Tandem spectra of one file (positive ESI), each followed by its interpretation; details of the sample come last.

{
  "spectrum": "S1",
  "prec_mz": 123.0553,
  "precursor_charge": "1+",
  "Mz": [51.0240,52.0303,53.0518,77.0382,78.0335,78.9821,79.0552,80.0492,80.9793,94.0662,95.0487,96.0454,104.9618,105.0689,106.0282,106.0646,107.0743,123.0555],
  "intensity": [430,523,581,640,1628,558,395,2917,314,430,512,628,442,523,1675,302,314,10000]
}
Likely formula C6H6N2O ([M+H]+, ion C6H7N2O+). Likely class: Pyridines and derivatives. (p = 0.97). Elutes at 36 s.
Fragment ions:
- 123.0555 precursor
- 106.0282 C6H4NO+ (NH3 lost)
- 96.0454 C5H6NO+ (HCN lost)
- 80.0492 C5H6N+ (HNCO lost)
- 78.0335 C5H4N+ (CH3NO lost)
Structure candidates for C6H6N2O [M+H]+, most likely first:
- 0.43 Nicotinamide, NC(=O)c1cccnc1
- 0.57 other

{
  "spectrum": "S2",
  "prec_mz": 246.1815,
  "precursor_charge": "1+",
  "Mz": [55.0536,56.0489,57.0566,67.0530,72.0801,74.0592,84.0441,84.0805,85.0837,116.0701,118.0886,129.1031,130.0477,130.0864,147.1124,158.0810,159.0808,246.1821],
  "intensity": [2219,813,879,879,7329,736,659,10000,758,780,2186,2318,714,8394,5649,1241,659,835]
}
Likely formula C11H23N3O3 ([M+H]+, ion C11H24N3O3+). Likely class: Carboxylic acids and derivatives. (p = 0.97). Elutes at 74 s.
Fragment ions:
- 246.1821 precursor
- 158.0810 C7H12NO3+ (C4H12N2 lost)
- 147.1124 C6H15N2O2+ (C5H9NO lost)
- 130.0864 C6H12NO2+
- 129.1031 C6H13N2O+
- 116.0701 C5H10NO2+
- 84.0805 C5H10N+
- 84.0441 C4H6NO+
- 74.0592 C3H8NO+
- 72.0801 C4H10N+
- 56.0489 C3H6N+
- 55.0536 C4H7+
Structure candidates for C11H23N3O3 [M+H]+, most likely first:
- 0.19 Valyllysine, CC(C)C(N)C(=O)NC(CCCCN)C(=O)O
- 0.81 other

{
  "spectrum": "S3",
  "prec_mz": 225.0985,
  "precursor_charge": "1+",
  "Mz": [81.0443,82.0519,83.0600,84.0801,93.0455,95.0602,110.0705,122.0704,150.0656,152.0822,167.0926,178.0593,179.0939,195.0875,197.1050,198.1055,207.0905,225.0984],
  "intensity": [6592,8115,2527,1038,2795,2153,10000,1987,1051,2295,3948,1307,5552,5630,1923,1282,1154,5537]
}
Likely formula C9H12N4O3 ([M+H]+, ion C9H13N4O3+). Likely class: Carboxylic acids and derivatives. (p = 0.95). Elutes at 74 s.
Fragment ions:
- 225.0984 precursor
- 195.0875 C8H11N4O2+ (CH2O lost)
- 167.0926 C7H11N4O+ (C2H2O2 lost)
- 152.0822 C7H10N3O+ (C2H3NO2 lost)
- 150.0656 C7H8N3O+ (C2H5NO2 lost)
- 122.0704 C6H8N3+
- 110.0705 C5H8N3+
- 95.0602 C5H7N2+
- 93.0455 C5H5N2+
- 84.0801 C5H10N+
- 83.0600 C4H7N2+
- 81.0443 C4H5N2+

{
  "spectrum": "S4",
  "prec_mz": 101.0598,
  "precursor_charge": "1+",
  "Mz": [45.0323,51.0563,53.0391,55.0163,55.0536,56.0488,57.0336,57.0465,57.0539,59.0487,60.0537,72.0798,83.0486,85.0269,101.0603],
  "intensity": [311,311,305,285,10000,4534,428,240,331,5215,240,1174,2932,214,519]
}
Likely formula C5H8O2 ([M+H]+, ion C5H9O2+). (p = 0.97). Elutes at 76 s.
Fragment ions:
- 101.0603 precursor
- 83.0486 C5H7O+ (H2O lost)
- 59.0487 C3H7O+ (C2H2O lost)
- 57.0336 C3H5O+ (C2H4O lost)
- 55.0536 C4H7+ (CH2O2 lost)
Structure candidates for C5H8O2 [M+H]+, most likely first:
- 0.49 5-valerolactone, O=C1CCCCO1
- 0.05 4-pentenoic acid, C=CCCC(=O)O
- 0.05 Gamma-Valerolactone, CC1CCC(=O)O1
- 0.03 Glutaraldehyde, O=CCCCC=O
- 0.38 other

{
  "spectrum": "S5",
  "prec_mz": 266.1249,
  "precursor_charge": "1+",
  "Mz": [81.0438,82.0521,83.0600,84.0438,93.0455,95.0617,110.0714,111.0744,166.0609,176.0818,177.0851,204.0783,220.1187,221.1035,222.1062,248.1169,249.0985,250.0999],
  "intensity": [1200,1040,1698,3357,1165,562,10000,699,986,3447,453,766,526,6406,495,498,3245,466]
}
Likely formula C11H15N5O3 ([M+H]+, ion C11H16N5O3+). Likely class: Carboxylic acids and derivatives. (p = 0.85). Elutes at 76 s.
Fragment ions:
- 249.0985 C11H13N4O3+ (NH3 lost)
- 221.1035 C10H13N4O2+ (CH3NO lost)
- 220.1187 C10H14N5O+ (CH2O2 lost)
- 176.0818 C9H10N3O+ (C2H6N2O2 lost)
- 166.0609 C7H8N3O2+
- 110.0714 C5H8N3+
- 93.0455 C5H5N2+
- 84.0438 C4H6NO+
- 83.0600 C4H7N2+
- 81.0438 C4H5N2+
Structure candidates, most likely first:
- 0.16 NC(=O)CCC1NC(=O)C(Cc2cnc[nH]2)NC1=O as [M+H]+ (in silico)
- 0.06 NC(=O)C(Cc1cnc[nH]1)NC(=O)C1CCC(=O)N1 as [M+H]+
- 0.03 glutaminylhistidine, NC(=O)CCC(N)C(=O)NC(Cc1cnc[nH]1)C(=O)O as [M+H-H2O]+
- 0.75 other

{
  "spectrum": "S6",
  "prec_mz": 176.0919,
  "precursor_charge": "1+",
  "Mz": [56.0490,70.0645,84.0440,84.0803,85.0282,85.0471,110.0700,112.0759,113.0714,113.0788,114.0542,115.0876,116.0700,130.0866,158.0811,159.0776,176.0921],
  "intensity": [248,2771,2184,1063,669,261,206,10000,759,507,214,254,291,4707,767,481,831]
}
[M+H]+ of C7H13NO4; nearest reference CCNC(CCC(=O)O)C(=O)O, or a close isomer. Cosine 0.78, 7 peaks. Elutes at 78 s.
Fragment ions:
- 176.0921 precursor
- 158.0811 C7H12NO3+ (H2O lost)
- 130.0866 C6H12NO2+ (CH2O2 lost)
- 112.0759 C6H10NO+ (CH2O2 + H2O lost)
- 85.0282 C4H5O2+ (C3H9NO2 lost)
- 84.0803 C5H10N+ (C2H4O4 lost)
- 84.0440 C4H6NO+ (C3H8O3 lost)

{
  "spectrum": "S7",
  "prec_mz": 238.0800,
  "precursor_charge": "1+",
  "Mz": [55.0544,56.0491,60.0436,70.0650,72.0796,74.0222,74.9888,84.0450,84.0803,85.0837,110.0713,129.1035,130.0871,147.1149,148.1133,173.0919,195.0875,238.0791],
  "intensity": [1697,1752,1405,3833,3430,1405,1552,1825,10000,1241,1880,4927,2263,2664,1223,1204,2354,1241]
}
Ion formula C8H13N3NaO4+; adduct and structure open. Another ion of the same compound would help confirm this. (p = 0.97). Elutes at 79 s.
Fragment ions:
- 238.0791 precursor
- 173.0919 C7H13N2O3+ (CNNaO lost)
- 130.0871 C6H12NO2+
- 110.0713 C5H8N3+
- 84.0803 C5H10N+
- 84.0450 C4H6NO+
- 70.0650 C4H8N+
- 60.0436 C2H6NO+
- 56.0491 C3H6N+
- 55.0544 C4H7+

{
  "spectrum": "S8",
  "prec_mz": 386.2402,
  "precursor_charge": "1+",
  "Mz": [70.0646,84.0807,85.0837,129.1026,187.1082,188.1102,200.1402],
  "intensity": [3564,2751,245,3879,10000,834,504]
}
Likely formula C17H31N5O5 ([M+H]+, ion C17H32N5O5+). Likely class: Polypeptides. (p = 1.00). Elutes at 80 s.
Fragment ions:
- 200.1402 C9H18N3O2+
- 187.1082 C8H15N2O3+
- 129.1026 C6H13N2O+
- 84.0807 C5H10N+
- 70.0646 C4H8N+
Structure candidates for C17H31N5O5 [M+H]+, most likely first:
- 0.14 CC(NC(=O)C1CCCN1C(=O)C(C)NC(=O)C(N)CCCCN)C(=O)O (in silico)
- 0.03 CC(N)C(=O)NC(CCCCN)C(=O)N1CCCC1C(=O)NC(C)C(=O)O (in silico)
- 0.83 other

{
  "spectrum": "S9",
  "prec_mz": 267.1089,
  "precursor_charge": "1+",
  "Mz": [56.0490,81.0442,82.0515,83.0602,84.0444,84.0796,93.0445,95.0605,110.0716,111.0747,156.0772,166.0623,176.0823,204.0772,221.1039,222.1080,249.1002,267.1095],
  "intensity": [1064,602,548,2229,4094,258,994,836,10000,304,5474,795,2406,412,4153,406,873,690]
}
Ion formula C11H15N4O4+; adduct and structure open. Likely class: Carboxylic acids and derivatives. (p = 1.00). Elutes at 81 s.
Fragment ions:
- 267.1095 precursor
- 221.1039 C10H13N4O2+ (CH2O2 lost)
- 204.0772 C10H10N3O2+ (CH5NO2 lost)
- 176.0823 C9H10N3O+ (C2H5NO3 lost)
- 156.0772 C6H10N3O2+
- 110.0716 C5H8N3+
- 95.0605 C5H7N2+
- 93.0445 C5H5N2+
- 84.0444 C4H6NO+
- 83.0602 C4H7N2+
- 81.0442 C4H5N2+
- 56.0490 C3H6N+

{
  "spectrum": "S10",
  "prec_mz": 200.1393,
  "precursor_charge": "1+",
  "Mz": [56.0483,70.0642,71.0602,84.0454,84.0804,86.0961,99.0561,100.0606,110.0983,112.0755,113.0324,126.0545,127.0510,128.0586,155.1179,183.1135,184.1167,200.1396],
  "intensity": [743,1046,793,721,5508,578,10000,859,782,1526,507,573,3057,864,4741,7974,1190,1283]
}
Ion formula C9H18N3O2+; adduct and structure open. Likely class: Carboxylic acids and derivatives. (p = 0.99). Elutes at 81 s.
Fragment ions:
- 200.1396 precursor
- 183.1135 C9H15N2O2+ (NH3 lost)
- 155.1179 C8H15N2O+ (CH3NO lost)
- 127.0510 C5H7N2O2+ (C4H11N lost)
- 126.0545 C6H8NO2+ (C3H10N2 lost)
- 112.0755 C6H10NO+ (C3H8N2O lost)
- 99.0561 C4H7N2O+
- 86.0961 C5H12N+
- 84.0804 C5H10N+
- 84.0454 C4H6NO+
- 71.0602 C3H7N2+
- 70.0642 C4H8N+
Structure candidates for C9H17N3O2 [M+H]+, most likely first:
- 0.27 3-(4-aminobutyl)-6-methylpiperazine-2,5-dione, CC1NC(=O)C(CCCCN)NC1=O
- 0.73 other

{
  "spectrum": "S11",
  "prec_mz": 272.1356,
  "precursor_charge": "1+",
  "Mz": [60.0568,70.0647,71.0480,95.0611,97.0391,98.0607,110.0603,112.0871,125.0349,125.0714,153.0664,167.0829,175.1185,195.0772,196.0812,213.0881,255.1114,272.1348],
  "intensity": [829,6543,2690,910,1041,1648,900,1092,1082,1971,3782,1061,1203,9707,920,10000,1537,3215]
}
Likely formula C10H17N5O4 ([M+H]+, ion C10H18N5O4+). Likely class: Carboxylic acids and derivatives. (p = 0.92). Elutes at 82 s.
Fragment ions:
- 272.1348 precursor
- 213.0881 C9H13N2O4+ (CH5N3 lost)
- 195.0772 C9H11N2O3+ (CH7N3O lost)
- 175.1185 C6H15N4O2+ (C4H3NO2 lost)
- 153.0664 C7H9N2O2+
- 125.0714 C6H9N2O+
- 125.0349 C5H5N2O2+
- 112.0871 C5H10N3+
- 110.0603 C6H8NO+
- 98.0607 C5H8NO+
- 97.0391 C4H5N2O+
- 95.0611 C5H7N2+
- 70.0647 C4H8N+
Structure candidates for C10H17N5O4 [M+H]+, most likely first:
- 0.39 cyclo(L-arginyl-aspartyl), N=C(N)NCCCC1NC(=O)C(CC(=O)O)NC1=O
- 0.61 other

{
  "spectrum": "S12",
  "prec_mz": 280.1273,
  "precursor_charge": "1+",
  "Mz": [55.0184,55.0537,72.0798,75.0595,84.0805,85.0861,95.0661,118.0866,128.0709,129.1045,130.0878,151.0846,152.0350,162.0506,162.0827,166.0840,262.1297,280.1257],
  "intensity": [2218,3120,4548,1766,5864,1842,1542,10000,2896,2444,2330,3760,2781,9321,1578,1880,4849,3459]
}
Ion formula C11H19N3NaO4+; adduct and structure open. Another ion of the same compound would help confirm this. (p = 0.94). Elutes at 83 s.
Fragment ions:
- 280.1257 precursor
- 166.0840 C7H13NNaO2+
- 162.0506 C4H8N3O4+
- 152.0350 C7H6NO3+
- 151.0846 C6H12N2NaO+
- 128.0709 C6H10NO2+
- 118.0866 C5H12NO2+
- 84.0805 C5H10N+
- 55.0537 C4H7+
- 55.0184 C3H3O+

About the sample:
Organism: Pseudomonas aeruginosa
Acquired on: timsTOF Pro
Sample: extract: methanol; strain: isolate F2030; material: bacterial cell pellet; medium: LB medium; method: reversed-phase C18 LC-MS, ESI positive, timsTOF Pro; time: grown to OD600 about 2
Dataset: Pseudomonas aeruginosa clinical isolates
